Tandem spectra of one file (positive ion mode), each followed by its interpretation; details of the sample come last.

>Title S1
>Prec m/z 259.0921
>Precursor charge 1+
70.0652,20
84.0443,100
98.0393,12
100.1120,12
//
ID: The ion is C10H15N2O6+. Likely class: Carboxylic acids and derivatives. Elutes at 8.0 min. CE 50.
Structure candidates, most likely first: PyroGlu-Glu, O=C(O)CCC(NC(=O)C1CCC(=O)N1)C(=O)O as [M+H]+ (0.11) | .gamma.-Glutamyl-L-glutamic Acid, NC(CCC(=O)NC(CCC(=O)O)C(=O)O)C(=O)O as [M+H-H2O]+ (0.03) | none of these (0.86)
Assigned peaks: 70.0652 = C4H8N+ | 84.0443 = C4H6NO+

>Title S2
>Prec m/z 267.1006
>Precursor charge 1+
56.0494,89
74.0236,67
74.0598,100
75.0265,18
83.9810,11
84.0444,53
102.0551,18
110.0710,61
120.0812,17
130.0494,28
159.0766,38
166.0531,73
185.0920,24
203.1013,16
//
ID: Ion C9H19N2O5S+, likely [M+H]+ of C9H18N2O5S; structure open. Likely class: Carboxylic acids and derivatives. Elutes at 8.0 min. CE 50.
Structure candidates for C9H18N2O5S [M+H]+, most likely first: CC(O)C(N)C(=O)NC(CCS(C)=O)C(=O)O (0.17) | none of these (0.83)
Assigned peaks: 56.0494 = C3H6N+ | 74.0236 = C2H4NO2+ | 74.0598 = C3H8NO+ | 84.0444 = C4H6NO+ | 102.0551 = C4H8NO2+ | 120.0812 = C8H10N+ | 130.0494 = C5H8NO3+ | 159.0766 = C6H11N2O3+ | 166.0531 = C5H12NO3S+ | 185.0920 = C8H13N2O3+ (CH6O2S lost)

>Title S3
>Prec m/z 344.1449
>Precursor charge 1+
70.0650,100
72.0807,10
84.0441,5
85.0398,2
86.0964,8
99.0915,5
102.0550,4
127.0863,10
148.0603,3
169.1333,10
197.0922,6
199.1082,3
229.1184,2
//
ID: Ion C14H22N3O7+, likely [M+H]+ of C14H21N3O7; structure open. Elutes at 8.0 min. CE 50.
Assigned peaks: 70.0650 = C4H8N+ | 72.0807 = C4H10N+ | 84.0441 = C4H6NO+ | 86.0964 = C5H12N+ | 99.0915 = C5H11N2+ | 102.0550 = C4H8NO2+ | 127.0863 = C6H11N2O+ | 169.1333 = C9H17N2O+ | 197.0922 = C9H13N2O3+

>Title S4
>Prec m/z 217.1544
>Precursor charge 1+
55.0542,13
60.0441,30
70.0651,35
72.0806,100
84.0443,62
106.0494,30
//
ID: Ion C10H21N2O3+, likely [M+H]+ of C10H20N2O3; structure open. Likely class: Carboxylic acids and derivatives. Elutes at 8.1 min. CE 50.
Assigned peaks: 55.0542 = C4H7+ | 60.0441 = C2H6NO+ | 70.0651 = C4H8N+ | 72.0806 = C4H10N+ | 84.0443 = C4H6NO+ | 106.0494 = C3H8NO3+

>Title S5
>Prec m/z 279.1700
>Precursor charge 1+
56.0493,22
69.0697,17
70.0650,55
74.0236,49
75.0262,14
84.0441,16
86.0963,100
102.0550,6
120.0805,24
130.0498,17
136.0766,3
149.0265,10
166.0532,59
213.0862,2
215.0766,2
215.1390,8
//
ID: The ion is C15H23N2O3+. Likely class: Carboxylic acids and derivatives. Elutes at 8.1 min. CE 50.
Structure candidates for C15H22N2O3 [M+H]+, most likely first: H-Ile-Phe, CCC(C)C(N)C(=O)NC(Cc1ccccc1)C(=O)O (0.06) | H-Leu-Phe-OH, CC(C)CC(N)C(=O)NC(Cc1ccccc1)C(=O)O (0.04) | none of these (0.90)
Assigned peaks: 56.0493 = C3H6N+ | 69.0697 = C5H9+ | 70.0650 = C4H8N+ | 74.0236 = C2H4NO2+ | 84.0441 = C4H6NO+ | 86.0963 = C5H12N+ | 102.0550 = C4H8NO2+ | 120.0805 = C8H10N+ | 130.0498 = C5H8NO3+ | 215.1390 = C10H19N2O3+ (C5H4 lost)

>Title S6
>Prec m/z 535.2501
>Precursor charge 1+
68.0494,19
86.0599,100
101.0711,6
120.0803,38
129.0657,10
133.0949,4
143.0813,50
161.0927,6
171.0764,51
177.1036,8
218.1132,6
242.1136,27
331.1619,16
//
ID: Ion C24H35N6O8+, likely [M+H]+ of C24H34N6O8; structure open. Likely class: Carboxylic acids and derivatives. Elutes at 8.1 min. CE 50.
Structure candidates for C24H34N6O8 [M+H]+, most likely first: CC(NC(=O)C(C)NC(=O)CNC(=O)C1CC(O)CN1C(=O)C(Cc1ccccc1)NC(=O)CN)C(=O)O (in silico) (0.19) | none of these (0.81)
Assigned peaks: 68.0494 = C4H6N+ | 86.0599 = C4H8NO+ | 101.0711 = C4H9N2O+ | 120.0803 = C8H10N+ | 129.0657 = C5H9N2O2+ | 143.0813 = C6H11N2O2+ | 161.0927 = C6H13N2O3+ | 171.0764 = C7H11N2O3+ | 218.1132 = C8H16N3O4+ | 242.1136 = C10H16N3O4+ | 331.1619 = C15H25NO7+•

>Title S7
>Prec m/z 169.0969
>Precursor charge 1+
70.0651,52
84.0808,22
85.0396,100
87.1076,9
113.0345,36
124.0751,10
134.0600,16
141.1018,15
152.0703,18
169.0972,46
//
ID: The ion is C8H13N2O2+. May be an in-source fragment. Elutes at 8.1 min. CE 50.
Assigned peaks: 70.0651 = C4H8N+ (C4H5NO2 lost) | 84.0808 = C5H10N+ (C3H3NO2 lost) | 85.0396 = C3H5N2O+ (C5H8O lost) | 113.0345 = C4H5N2O2+ (C4H8 lost) | 124.0751 = C7H10NO+ (CH3NO lost) | 134.0600 = C8H8NO+ (H2O + NH3 lost) | 141.1018 = C7H13N2O+ (CO lost) | 152.0703 = C8H10NO2+ (NH3 lost) | 169.0972 = precursor

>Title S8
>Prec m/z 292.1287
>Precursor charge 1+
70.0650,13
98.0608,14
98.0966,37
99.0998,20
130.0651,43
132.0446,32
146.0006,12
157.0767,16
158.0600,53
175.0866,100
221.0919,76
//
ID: Ion C14H18N3O4+, likely [M+H]+ of C14H17N3O4; structure open. Likely class: Carboxylic acids and derivatives. Elutes at 8.1 min. CE 50.
Structure candidates for C14H17N3O4 [M+H]+, most likely first: CC(N)C(=O)NC(CC1C(=O)Nc2ccccc21)C(=O)O (in silico) (0.06) | CC(NC(=O)C(N)CC1C(=O)Nc2ccccc21)C(=O)O (in silico) (0.04) | none of these (0.90)
Assigned peaks: 70.0650 = C4H8N+ | 98.0608 = C5H8NO+ | 98.0966 = C6H12N+ | 130.0651 = C9H8N+ | 132.0446 = C8H6NO+ | 157.0767 = C10H9N2+ | 158.0600 = C10H8NO+ | 175.0866 = C10H11N2O+ | 221.0919 = C11H13N2O3+ (C3H5NO lost)

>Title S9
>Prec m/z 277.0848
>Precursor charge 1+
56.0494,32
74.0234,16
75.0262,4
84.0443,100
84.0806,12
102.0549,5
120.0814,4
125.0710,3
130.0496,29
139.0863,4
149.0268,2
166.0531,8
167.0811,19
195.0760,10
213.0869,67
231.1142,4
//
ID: The ion is C10H17N2O5S+. Likely class: Carboxylic acids and derivatives. Elutes at 8.2 min. CE 50.
Assigned peaks: 56.0494 = C3H6N+ | 74.0234 = C2H4NO2+ | 84.0443 = C4H6NO+ | 84.0806 = C5H10N+ | 102.0549 = C4H8NO2+ | 130.0496 = C5H8NO3+ | 166.0531 = C5H12NO3S+ | 167.0811 = C8H11N2O2+ | 195.0760 = C9H11N2O3+ (CH6O2S lost) | 213.0869 = C9H13N2O4+ (CH4OS lost)

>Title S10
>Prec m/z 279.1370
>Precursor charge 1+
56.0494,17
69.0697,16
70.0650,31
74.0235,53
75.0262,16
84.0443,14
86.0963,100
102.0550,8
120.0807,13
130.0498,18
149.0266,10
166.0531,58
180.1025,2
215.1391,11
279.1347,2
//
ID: Ion C11H23N2O4S+, likely [M+H]+ of C11H22N2O4S; structure open. Likely class: Carboxylic acids and derivatives. Elutes at 8.2 min. CE 50.
Structure candidates for C11H22N2O4S [M+H]+, most likely first: Ile-Met(O), CCC(C)C(N)C(=O)NC(CC[S+](C)[O-])C(=O)O (0.32) | CC(C)CC(N)C(=O)NC(CCS(C)=O)C(=O)O (0.09) | none of these (0.59)
Assigned peaks: 56.0494 = C3H6N+ | 69.0697 = C5H9+ | 70.0650 = C4H8N+ | 74.0235 = C2H4NO2+ | 84.0443 = C4H6NO+ | 86.0963 = C5H12N+ | 102.0550 = C4H8NO2+ | 120.0807 = C8H10N+ | 130.0498 = C5H8NO3+ | 149.0266 = C5H9O3S+ | 166.0531 = C5H12NO3S+ | 215.1391 = C10H19N2O3+ (CH4OS lost) | 279.1347 = precursor

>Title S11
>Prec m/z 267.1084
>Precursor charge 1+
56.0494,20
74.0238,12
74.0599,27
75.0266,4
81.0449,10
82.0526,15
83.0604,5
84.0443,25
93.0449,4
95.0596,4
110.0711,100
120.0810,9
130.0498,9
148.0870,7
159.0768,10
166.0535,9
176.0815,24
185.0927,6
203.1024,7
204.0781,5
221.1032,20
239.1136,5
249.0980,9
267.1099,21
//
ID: The ion is C11H15N4O4+. Likely class: Carboxylic acids and derivatives. Elutes at 8.2 min. CE 50.
Structure candidates, most likely first: O=C1CCC(C(=O)NC(Cc2cnc[nH]2)C(=O)O)N1 as [M+H]+ (0.21) | gamma-Glu-His, NC(CCC(=O)NC(Cc1cnc[nH]1)C(=O)O)C(=O)O as [M+H-H2O]+ (0.07) | none of these (0.72)
Assigned peaks: 56.0494 = C3H6N+ | 74.0238 = C2H4NO2+ | 74.0599 = C3H8NO+ | 81.0449 = C4H5N2+ | 83.0604 = C4H7N2+ | 84.0443 = C4H6NO+ | 95.0596 = C5H7N2+ | 110.0711 = C5H8N3+ | 120.0810 = C8H10N+ | 130.0498 = C5H8NO3+ | 148.0870 = C8H10N3+ | 159.0768 = C6H11N2O3+ | 176.0815 = C9H10N3O+ (C2H5NO3 lost) | 185.0927 = C8H13N2O3+ (C3H2N2O lost) | 221.1032 = C10H13N4O2+ (CH2O2 lost) | 239.1136 = C10H15N4O3+ (CO lost) | 249.0980 = C11H13N4O3+ (H2O lost) | 267.1099 = precursor

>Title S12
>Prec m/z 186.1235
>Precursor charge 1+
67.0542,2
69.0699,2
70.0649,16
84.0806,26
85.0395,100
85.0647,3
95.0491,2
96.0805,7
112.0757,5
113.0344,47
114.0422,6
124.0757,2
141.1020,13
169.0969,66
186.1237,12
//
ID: The ion is C8H16N3O2+. Likely class: Carboxylic acids and derivatives. Elutes at 8.2 min. CE 50.
Structure candidates for C8H15N3O2 [M+H]+, most likely first: NCCCCC1NC(=O)CNC1=O (0.34) | none of these (0.66)
Assigned peaks: 70.0649 = C4H8N+ | 84.0806 = C5H10N+ | 85.0395 = C3H5N2O+ | 96.0805 = C6H10N+ (C2H6N2O2 lost) | 112.0757 = C6H10NO+ (C2H6N2O lost) | 113.0344 = C4H5N2O2+ (C4H11N lost) | 141.1020 = C7H13N2O+ (CH3NO lost) | 169.0969 = C8H13N2O2+ (NH3 lost) | 186.1237 = precursor

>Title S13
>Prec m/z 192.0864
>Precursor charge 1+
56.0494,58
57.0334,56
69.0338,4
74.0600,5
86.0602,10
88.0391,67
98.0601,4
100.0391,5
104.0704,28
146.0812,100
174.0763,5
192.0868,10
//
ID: Ion C7H14NO5+, likely [M+H]+ of C7H13NO5; structure open. Likely class: Carboxylic acids and derivatives. Elutes at 8.2 min. CE 50.
Structure candidates for C7H13NO5 [M+H]+, most likely first: CC1(C(=O)O)NC(CO)(CO)CO1 (0.34) | none of these (0.66)
Assigned peaks: 56.0494 = C3H6N+ | 57.0334 = C3H5O+ | 69.0338 = C4H5O+ | 74.0600 = C3H8NO+ | 86.0602 = C4H8NO+ | 88.0391 = C3H6NO2+ | 98.0601 = C5H8NO+ (C2H6O4 lost) | 100.0391 = C4H6NO2+ (C3H8O3 lost) | 104.0704 = C4H10NO2+ (C3H4O3 lost) | 146.0812 = C6H12NO3+ (CH2O2 lost) | 174.0763 = C7H12NO4+ (H2O lost) | 192.0868 = precursor

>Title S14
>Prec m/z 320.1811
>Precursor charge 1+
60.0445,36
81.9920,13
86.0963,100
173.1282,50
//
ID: Ion C13H26N3O6+, likely [M+H]+ of C13H25N3O6; structure open. Elutes at 8.2 min. CE 50.
Structure candidates for C13H25N3O6 [M+H]+, most likely first: Ser-Leu-Thr, CC(C)CC(NC(=O)C(N)CO)C(=O)NC(C(=O)O)C(C)O (0.13) | Ser-Ile-Thr, CCC(C)C(NC(=O)C(N)CO)C(=O)NC(C(=O)O)C(C)O (0.11) | none of these (0.76)
Assigned peaks: 60.0445 = C2H6NO+ | 81.9920 = C3NO2+ | 86.0963 = C5H12N+ | 173.1282 = C8H17N2O2+

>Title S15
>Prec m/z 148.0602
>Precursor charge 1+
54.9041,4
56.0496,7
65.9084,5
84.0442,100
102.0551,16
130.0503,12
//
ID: Best structure, with high confidence: glutamic acid, NC(CCC(=O)O)C(=O)O (C5H9NO4, [M+H]+). Likely class: Carboxylic acids and derivatives. Elutes at 8.2 min. CE 50.
Structure candidates for C5H9NO4 [M+H]+, most likely first: glutamic acid, NC(CCC(=O)O)C(=O)O (0.93) | none of these (0.07)
Assigned peaks: 56.0496 = C3H6N+ (C2H4O4 lost) | 84.0442 = C4H6NO+ (CH2O2 + H2O lost) | 102.0551 = C4H8NO2+ (CH2O2 lost) | 130.0503 = C5H8NO3+ (H2O lost)

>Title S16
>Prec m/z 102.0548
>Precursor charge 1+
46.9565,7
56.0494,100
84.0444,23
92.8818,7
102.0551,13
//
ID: The ion is C4H8NO2+. Likely class: Carboxylic acids and derivatives. May be an in-source fragment. Elutes at 8.2 min. CE 50.
Assigned peaks: 56.0494 = C3H6N+ (CH2O2 lost) | 84.0444 = C4H6NO+ (H2O lost) | 102.0551 = precursor

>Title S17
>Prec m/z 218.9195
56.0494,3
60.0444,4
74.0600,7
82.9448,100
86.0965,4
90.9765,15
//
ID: No annotation. Elutes at 8.3 min. CE 50.

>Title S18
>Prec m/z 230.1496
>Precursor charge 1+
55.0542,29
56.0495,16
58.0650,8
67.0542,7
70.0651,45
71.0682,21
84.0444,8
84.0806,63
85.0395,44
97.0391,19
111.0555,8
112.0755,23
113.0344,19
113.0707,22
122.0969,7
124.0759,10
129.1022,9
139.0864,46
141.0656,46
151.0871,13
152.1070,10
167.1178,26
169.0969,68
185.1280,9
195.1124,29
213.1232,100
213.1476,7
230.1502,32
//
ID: Ion C10H20N3O3+, likely [M+H]+ of C10H19N3O3; structure open. Elutes at 8.4 min. CE 50.
Structure candidates for C10H19N3O3 [M+H]+, most likely first: CC(O)C1NC(=O)C(CCCCN)NC1=O (in silico) (0.13) | none of these (0.87)
Assigned peaks: 55.0542 = C4H7+ | 56.0495 = C3H6N+ | 58.0650 = C3H8N+ | 67.0542 = C5H7+ | 70.0651 = C4H8N+ | 84.0444 = C4H6NO+ | 84.0806 = C5H10N+ | 85.0395 = C3H5N2O+ | 97.0391 = C4H5N2O+ | 111.0555 = C5H7N2O+ | 112.0755 = C6H10NO+ | 113.0344 = C4H5N2O2+ | 113.0707 = C5H9N2O+ | 122.0969 = C8H12N+ | 124.0759 = C7H10NO+ | 129.1022 = C6H13N2O+ | 139.0864 = C7H11N2O+ (C3H9NO2 lost) | 141.0656 = C6H9N2O2+ (C4H11NO lost) | 151.0871 = C8H11N2O+ (C2H9NO2 lost) | 152.1070 = C9H14NO+ (CH6N2O2 lost) | 167.1178 = C9H15N2O+ (CH5NO2 lost) | 169.0969 = C8H13N2O2+ (C2H7NO lost) | 185.1280 = C9H17N2O2+ (CH3NO lost) | 195.1124 = C10H15N2O2+ (H2O + NH3 lost) | 213.1232 = C10H17N2O3+ (NH3 lost) | 230.1502 = precursor

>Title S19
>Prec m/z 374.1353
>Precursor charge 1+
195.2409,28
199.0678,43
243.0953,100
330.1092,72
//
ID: Ion C13H25N3NaO6S+, likely [M+Na]+ of C13H25N3O6S; structure open. Elutes at 8.5 min. CE 50.
Structure candidates for C13H25N3O6S [M+Na]+, most likely first: Thr-Thr-Met, CSCCC(NC(=O)C(NC(=O)C(N)C(C)O)C(C)O)C(=O)O (0.48) | none of these (0.52)
Assigned peaks: 199.0678 = C6H12N2NaO4+ | 243.0953 = C8H16N2NaO5+ | 330.1092 = C11H21N3NaO5S+ (C2H4O lost)

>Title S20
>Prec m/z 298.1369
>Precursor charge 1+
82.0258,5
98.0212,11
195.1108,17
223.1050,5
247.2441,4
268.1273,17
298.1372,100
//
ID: Ion C11H21N3NaO5+, likely [M+Na]+ of C11H21N3O5; structure open. Elutes at 8.5 min. CE 50.
Structure candidates for C11H21N3O5 [M+Na]+, most likely first: Ser-Ile-Gly, CCC(C)C(NC(=O)C(N)CO)C(=O)NCC(=O)O (0.08) | Ser-Leu-Gly, CC(C)CC(NC(=O)C(N)CO)C(=O)NCC(=O)O (0.04) | none of these (0.88)
Assigned peaks: 82.0258 = C2H5NNaO+ | 98.0212 = C2H5NNaO2+ | 195.1108 = C8H16N2NaO2+ | 223.1050 = C9H16N2NaO3+ (C2H5NO2 lost) | 268.1273 = C10H19N3NaO4+ (CH2O lost) | 298.1372 = precursor

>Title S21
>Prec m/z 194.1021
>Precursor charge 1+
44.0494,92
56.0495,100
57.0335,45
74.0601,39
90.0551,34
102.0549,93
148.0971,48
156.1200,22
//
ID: Ion C7H16NO5+, likely [M+H]+ of C7H15NO5; structure open. Likely class: Carboxylic acids and derivatives. Elutes at 8.5 min. CE 50.
Structure candidates for C7H15NO5 [M+H]+, most likely first: CC(NCC(O)C(O)CO)C(=O)O (0.32) | CC(NC(CO)(CO)CO)C(=O)O (0.16) | CC(O)C(=O)NC(CO)(CO)CO (0.04) | none of these (0.48)
Assigned peaks: 44.0494 = C2H6N+ | 56.0495 = C3H6N+ | 57.0335 = C3H5O+ | 74.0601 = C3H8NO+ | 90.0551 = C3H8NO2+ | 102.0549 = C4H8NO2+ (C3H8O3 lost) | 148.0971 = C6H14NO3+ (CH2O2 lost)

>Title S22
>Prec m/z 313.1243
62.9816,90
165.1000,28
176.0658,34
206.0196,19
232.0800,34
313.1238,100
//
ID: Unassigned. Elutes at 8.6 min. CE 50.

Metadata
Organism: Escherichia coli
Mass spectrometer: Thermo Orbitrap Exploris 240
Material: culture supernatant
Dose: 4x MIC
Strain: clinical isolate
Time: 2 h
Sample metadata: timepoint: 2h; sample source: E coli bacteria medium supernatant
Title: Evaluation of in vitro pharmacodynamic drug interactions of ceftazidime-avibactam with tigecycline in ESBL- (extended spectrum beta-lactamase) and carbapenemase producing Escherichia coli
